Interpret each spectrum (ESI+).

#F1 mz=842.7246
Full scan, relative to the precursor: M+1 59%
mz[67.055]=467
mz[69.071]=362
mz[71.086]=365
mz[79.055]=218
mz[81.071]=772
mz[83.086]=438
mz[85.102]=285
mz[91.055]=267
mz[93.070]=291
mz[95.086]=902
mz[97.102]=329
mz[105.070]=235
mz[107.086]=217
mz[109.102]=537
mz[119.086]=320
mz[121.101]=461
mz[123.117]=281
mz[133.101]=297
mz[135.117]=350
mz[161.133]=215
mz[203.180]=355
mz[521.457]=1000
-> Main product ions: 521.457 C33H61O4+, 95.086 C7H11+, 81.071 C6H9+. Ion formula probably C53H96NO6+. Retention 1088 s. Collision energy 27.5.

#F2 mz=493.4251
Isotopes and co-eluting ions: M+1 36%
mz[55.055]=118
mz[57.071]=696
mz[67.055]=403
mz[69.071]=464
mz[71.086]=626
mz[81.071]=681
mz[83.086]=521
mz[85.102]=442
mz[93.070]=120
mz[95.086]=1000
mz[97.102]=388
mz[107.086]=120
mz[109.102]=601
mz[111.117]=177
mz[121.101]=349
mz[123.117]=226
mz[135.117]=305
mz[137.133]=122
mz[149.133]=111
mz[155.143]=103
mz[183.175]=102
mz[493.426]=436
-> Assigned ions: 95.086 C7H11+, 81.071 C6H9+, 57.071 C4H9+. Ion formula probably C31H57O4+. Retention 1100 s. Collision energy 27.5.

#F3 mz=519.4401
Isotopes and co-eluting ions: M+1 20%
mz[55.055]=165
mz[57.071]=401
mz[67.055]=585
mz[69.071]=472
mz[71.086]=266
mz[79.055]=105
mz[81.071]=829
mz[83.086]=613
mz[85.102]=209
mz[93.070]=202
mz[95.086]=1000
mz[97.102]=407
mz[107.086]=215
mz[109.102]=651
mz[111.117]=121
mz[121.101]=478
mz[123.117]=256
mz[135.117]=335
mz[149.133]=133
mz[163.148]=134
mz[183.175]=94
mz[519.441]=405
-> Fragments: 95.086 C7H11+, 81.071 C6H9+. Likely formula C33H60O5 ([M+H-H2O]+, ion C33H59O4+). Class: Glycerolipids. Retention 1111 s. Collision energy 27.5.

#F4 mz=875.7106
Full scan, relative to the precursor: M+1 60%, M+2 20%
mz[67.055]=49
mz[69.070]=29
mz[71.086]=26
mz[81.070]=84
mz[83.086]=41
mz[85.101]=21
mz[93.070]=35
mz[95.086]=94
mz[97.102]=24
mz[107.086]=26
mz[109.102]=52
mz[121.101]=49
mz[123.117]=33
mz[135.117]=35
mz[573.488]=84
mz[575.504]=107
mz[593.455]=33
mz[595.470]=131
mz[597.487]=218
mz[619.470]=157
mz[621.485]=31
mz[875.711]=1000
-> Fragment formulas: 619.470 C39H64NaO4+, 597.487 C37H66NaO4+. Likely formula C55H96O6 ([M+Na]+, ion C55H96NaO6+). Class: Glycerolipids. Retention 1135 s. Collision energy 27.5.

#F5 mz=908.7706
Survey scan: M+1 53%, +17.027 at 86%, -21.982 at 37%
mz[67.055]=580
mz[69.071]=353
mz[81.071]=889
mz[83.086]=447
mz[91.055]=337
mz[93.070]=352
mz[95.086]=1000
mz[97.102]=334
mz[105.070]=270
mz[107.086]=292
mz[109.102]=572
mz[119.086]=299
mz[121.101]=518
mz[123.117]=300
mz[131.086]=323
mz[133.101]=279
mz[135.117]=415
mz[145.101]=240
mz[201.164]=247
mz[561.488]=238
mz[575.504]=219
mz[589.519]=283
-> Fragment formulas: 95.086 C7H11+, 81.071 C6H9+. Ion formula probably C58H102NO6+. Retention 1136 s. Collision energy 27.5.

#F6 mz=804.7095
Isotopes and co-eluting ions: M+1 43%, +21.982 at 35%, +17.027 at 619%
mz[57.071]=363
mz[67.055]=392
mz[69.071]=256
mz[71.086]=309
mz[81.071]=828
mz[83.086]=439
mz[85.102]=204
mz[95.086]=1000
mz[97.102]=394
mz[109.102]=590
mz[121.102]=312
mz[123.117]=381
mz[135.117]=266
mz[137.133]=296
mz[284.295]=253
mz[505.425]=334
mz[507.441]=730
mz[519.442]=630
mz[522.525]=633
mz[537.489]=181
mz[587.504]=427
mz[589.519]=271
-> Assigned ions: 95.086 C7H11+, 81.071 C6H9+. The ion is C50H94NO6+. Class: Glycerolipids. Retention 1137 s. Collision energy 27.5.

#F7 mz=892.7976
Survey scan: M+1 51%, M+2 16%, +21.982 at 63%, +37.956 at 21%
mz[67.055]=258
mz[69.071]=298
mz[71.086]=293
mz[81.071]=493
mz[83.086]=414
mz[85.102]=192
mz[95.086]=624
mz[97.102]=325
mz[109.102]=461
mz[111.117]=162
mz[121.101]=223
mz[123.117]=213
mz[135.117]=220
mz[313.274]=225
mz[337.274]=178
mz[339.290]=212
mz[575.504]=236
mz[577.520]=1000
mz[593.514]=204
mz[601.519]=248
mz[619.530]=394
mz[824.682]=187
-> Main product ions: 577.520 C37H69O4+, 95.086 C7H11+. The ion is C55H106NO7+. Retention 1147 s. Collision energy 27.5.

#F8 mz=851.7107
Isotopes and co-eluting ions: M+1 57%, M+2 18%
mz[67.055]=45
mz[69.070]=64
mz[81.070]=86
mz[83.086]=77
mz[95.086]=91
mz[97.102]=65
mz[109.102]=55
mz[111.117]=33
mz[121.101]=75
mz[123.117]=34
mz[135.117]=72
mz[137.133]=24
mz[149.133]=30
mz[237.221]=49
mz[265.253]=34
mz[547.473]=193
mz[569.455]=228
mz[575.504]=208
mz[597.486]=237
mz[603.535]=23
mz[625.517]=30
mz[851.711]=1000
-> Peaks explained: 597.486 C37H66NaO4+, 569.455 C35H62NaO4+, 97.102 C7H13+, 95.086 C7H11+, 83.086 C6H11+, 81.070 C6H9+. Likely formula C53H96O6 ([M+Na]+, ion C53H96NaO6+). Class: Glycerolipids. Retention 1159 s. Collision energy 27.5.

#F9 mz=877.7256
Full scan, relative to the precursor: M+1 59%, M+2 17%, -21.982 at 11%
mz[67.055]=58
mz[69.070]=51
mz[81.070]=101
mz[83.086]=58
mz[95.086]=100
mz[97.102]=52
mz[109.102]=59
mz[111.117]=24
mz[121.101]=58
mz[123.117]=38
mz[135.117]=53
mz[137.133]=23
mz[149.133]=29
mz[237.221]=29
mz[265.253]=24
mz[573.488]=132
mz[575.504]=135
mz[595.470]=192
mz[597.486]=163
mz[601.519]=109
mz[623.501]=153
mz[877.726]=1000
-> Fragment formulas: 597.486 C37H66NaO4+, 595.470 C37H64NaO4+. Likely formula C55H98O6 ([M+Na]+, ion C55H98NaO6+). Class: Glycerolipids. Retention 1167 s. Collision energy 27.5.

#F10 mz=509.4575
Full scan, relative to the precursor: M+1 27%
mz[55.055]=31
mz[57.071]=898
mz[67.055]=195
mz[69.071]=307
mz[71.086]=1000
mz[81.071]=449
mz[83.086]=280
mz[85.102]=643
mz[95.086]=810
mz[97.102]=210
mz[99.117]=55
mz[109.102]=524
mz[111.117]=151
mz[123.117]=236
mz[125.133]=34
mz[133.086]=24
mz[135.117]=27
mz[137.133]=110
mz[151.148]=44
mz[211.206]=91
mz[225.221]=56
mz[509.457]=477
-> The ion is C32H61O4+. Class: Glycerolipids. May be an in-source fragment. Retention 1208 s. Collision energy 27.5.

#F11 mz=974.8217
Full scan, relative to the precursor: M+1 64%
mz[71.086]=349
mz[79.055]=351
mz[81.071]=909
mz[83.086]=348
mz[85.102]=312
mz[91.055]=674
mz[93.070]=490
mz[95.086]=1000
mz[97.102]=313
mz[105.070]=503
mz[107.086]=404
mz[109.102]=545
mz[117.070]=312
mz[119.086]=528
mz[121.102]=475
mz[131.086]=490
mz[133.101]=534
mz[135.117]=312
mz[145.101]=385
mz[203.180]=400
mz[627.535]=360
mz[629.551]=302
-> Fragment formulas: 109.102 C8H13+, 95.086 C7H11+, 91.055 C7H7+, 81.071 C6H9+. The ion is C63H108NO6+. Class: Glycerolipids. Retention 1210 s. Collision energy 27.5.

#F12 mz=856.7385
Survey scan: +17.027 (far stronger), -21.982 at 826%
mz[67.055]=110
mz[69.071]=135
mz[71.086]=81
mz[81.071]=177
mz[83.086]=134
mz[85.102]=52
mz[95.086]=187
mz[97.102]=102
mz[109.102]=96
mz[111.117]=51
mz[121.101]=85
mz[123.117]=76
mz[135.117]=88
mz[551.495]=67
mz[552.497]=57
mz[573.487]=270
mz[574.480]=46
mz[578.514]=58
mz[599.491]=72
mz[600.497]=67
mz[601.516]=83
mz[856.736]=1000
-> The ion is C52H99NNaO6+. Another ion of the same compound would help confirm this. Retention 1234 s. Collision energy 27.5.

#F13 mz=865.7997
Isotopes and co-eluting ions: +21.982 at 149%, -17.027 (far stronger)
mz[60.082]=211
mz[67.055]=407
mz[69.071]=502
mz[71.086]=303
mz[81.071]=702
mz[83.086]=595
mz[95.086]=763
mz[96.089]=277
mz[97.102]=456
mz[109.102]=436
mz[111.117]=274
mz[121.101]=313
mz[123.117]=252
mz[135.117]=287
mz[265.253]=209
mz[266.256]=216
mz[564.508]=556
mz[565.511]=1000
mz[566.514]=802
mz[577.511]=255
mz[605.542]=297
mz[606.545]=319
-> The ion is C53H105N2O6+. Another ion of the same compound would help confirm this. Retention 1241 s. Collision energy 27.5.

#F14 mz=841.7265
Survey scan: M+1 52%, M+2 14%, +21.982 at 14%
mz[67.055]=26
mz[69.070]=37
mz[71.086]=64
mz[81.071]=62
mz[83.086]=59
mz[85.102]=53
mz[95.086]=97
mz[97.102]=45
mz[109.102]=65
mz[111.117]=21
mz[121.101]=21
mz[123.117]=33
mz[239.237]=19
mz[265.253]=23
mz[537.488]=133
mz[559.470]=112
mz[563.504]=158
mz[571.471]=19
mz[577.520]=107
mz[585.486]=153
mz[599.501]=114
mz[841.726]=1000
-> Peaks explained: 599.501 C37H68NaO4+, 585.486 C36H66NaO4+, 559.470 C34H64NaO4+. Likely formula C52H98O6 ([M+Na]+, ion C52H98NaO6+). Class: Glycerolipids. Retention 1271 s. Collision energy 27.5.

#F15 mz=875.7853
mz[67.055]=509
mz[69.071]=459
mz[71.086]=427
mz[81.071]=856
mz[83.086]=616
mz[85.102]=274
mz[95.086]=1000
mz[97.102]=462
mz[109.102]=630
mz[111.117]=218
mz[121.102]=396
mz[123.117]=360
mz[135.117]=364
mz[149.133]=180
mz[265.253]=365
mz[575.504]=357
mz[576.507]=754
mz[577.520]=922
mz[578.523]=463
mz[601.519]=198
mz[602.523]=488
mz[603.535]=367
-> Main product ions: 109.102 C8H13+, 95.086 C7H11+, 83.086 C6H11+, 81.071 C6H9+. C54H103N2O6+ fits the precursor and fragments; [M+NH4]+ of C54H99NO6. Structure not assigned. Retention 1288 s. Collision energy 27.5.

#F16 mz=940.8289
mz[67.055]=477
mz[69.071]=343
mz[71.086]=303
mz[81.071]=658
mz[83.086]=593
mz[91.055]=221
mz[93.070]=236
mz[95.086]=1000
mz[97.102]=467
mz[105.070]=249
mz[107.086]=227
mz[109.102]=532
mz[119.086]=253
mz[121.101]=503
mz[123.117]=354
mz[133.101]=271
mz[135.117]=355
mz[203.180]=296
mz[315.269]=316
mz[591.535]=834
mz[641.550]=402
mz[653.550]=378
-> Fragment formulas: 591.535 C38H71O4+, 109.102 C8H13+, 95.086 C7H11+, 83.086 C6H11+, 81.071 C6H9+, 67.055 C5H7+. Likely formula C60H106O6 ([M+NH4]+, ion C60H110NO6+). Class: Glycerolipids. Retention 1294 s. Collision energy 27.5.

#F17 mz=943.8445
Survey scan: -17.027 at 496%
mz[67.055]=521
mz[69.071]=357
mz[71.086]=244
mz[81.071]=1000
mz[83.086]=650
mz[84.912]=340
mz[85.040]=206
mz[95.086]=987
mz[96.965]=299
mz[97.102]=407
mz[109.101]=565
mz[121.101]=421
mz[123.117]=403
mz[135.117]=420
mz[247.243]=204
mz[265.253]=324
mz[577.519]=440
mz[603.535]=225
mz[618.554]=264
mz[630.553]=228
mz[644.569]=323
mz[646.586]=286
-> The ion is C59H111N2O6+. Another ion of the same compound would help confirm this. Retention 1302 s. Collision energy 27.5.

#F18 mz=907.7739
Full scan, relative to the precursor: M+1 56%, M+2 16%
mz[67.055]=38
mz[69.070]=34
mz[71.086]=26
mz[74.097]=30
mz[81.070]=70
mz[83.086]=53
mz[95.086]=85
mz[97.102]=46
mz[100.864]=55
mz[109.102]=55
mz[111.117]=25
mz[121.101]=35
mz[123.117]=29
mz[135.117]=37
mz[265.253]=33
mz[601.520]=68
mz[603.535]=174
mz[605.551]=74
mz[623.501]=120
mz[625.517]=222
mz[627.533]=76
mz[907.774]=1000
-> Main product ions: 625.517 C39H70NaO4+, 109.102 C8H13+, 95.086 C7H11+, 81.070 C6H9+. Ion formula probably C57H104NaO6+. Retention 1312 s. Collision energy 27.5.

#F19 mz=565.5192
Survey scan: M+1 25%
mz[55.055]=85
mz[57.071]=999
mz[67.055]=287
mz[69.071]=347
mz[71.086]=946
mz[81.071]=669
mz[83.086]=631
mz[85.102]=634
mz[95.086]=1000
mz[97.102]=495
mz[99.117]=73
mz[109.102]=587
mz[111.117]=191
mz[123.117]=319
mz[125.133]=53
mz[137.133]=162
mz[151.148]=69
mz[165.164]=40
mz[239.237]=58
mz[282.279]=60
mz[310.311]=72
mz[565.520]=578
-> Peaks explained: 95.086 C7H11+, 71.086 C5H11+, 57.071 C4H9+. The ion is C36H69O4+. Class: Glycerolipids. Retention 1320 s. Collision energy 27.5.

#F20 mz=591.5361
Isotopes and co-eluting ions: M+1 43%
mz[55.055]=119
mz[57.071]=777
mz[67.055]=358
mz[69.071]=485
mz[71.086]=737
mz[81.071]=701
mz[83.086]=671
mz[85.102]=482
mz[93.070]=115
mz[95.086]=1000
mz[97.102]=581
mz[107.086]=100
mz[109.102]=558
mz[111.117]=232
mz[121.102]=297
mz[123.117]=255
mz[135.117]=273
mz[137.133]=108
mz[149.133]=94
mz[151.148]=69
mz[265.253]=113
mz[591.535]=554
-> Peaks explained: 95.086 C7H11+, 71.086 C5H11+, 57.071 C4H9+. Likely formula C38H72O5 ([M+H-H2O]+, ion C38H71O4+). Class: Glycerolipids. Retention 1347 s. Collision energy 27.5.

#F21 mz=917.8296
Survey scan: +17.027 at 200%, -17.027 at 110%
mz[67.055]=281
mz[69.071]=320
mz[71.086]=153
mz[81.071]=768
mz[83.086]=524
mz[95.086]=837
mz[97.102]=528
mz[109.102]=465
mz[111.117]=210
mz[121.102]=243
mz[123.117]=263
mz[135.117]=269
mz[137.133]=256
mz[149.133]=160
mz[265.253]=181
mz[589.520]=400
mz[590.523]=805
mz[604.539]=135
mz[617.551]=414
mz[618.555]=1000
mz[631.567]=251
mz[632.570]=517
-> The ion is C57H109N2O6+. Another ion of the same compound would help confirm this. Retention 1367 s. Collision energy 27.5.

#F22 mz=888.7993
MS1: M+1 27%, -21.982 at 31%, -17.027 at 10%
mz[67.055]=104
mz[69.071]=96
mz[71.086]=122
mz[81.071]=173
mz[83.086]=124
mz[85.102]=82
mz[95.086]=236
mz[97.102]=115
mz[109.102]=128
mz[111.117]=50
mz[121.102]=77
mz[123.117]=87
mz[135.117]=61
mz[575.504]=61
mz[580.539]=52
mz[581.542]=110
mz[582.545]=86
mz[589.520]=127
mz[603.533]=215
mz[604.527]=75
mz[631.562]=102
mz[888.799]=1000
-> Fragment formulas: 589.520 C38H69O4+, 109.102 C8H13+, 95.086 C7H11+, 81.071 C6H9+. Precursor ion composition C56H106NO6+; no structure assigned. Retention 1449 s. Collision energy 27.5.

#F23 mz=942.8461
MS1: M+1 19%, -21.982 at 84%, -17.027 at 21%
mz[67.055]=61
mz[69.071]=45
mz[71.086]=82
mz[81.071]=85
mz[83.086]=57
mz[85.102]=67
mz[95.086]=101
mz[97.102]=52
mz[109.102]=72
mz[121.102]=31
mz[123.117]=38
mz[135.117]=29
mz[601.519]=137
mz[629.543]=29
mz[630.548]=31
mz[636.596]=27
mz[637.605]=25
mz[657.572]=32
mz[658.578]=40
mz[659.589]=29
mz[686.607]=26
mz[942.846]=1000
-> The ion is C58H113NNaO6+. Another ion of the same compound would help confirm this. Retention 1484 s. Collision energy 27.5.

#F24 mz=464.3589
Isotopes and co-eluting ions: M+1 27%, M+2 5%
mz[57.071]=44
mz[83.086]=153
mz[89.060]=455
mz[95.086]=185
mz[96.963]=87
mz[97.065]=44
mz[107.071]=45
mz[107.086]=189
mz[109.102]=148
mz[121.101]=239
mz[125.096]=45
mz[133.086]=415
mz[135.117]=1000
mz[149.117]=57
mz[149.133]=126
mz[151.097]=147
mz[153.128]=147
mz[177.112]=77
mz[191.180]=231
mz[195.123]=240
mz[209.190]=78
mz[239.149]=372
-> Fragment formulas: 239.149 C10H23O6+, 195.123 C8H19O5+, 191.180 C14H23+. Formula only (level 4): C24H46O7, [M+NH4]+. Retention 2097 s. Collision energy 27.5.

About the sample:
Sample origin: Homo sapiens
MS platform: Thermo Q Exactive Orbitrap
Preparation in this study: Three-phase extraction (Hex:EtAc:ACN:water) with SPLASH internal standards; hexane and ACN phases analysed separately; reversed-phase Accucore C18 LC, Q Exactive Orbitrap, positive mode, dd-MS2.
Material: adipose tissue
Clinical group: healthy
Extract: hexane phase (neutral lipids)
Sample: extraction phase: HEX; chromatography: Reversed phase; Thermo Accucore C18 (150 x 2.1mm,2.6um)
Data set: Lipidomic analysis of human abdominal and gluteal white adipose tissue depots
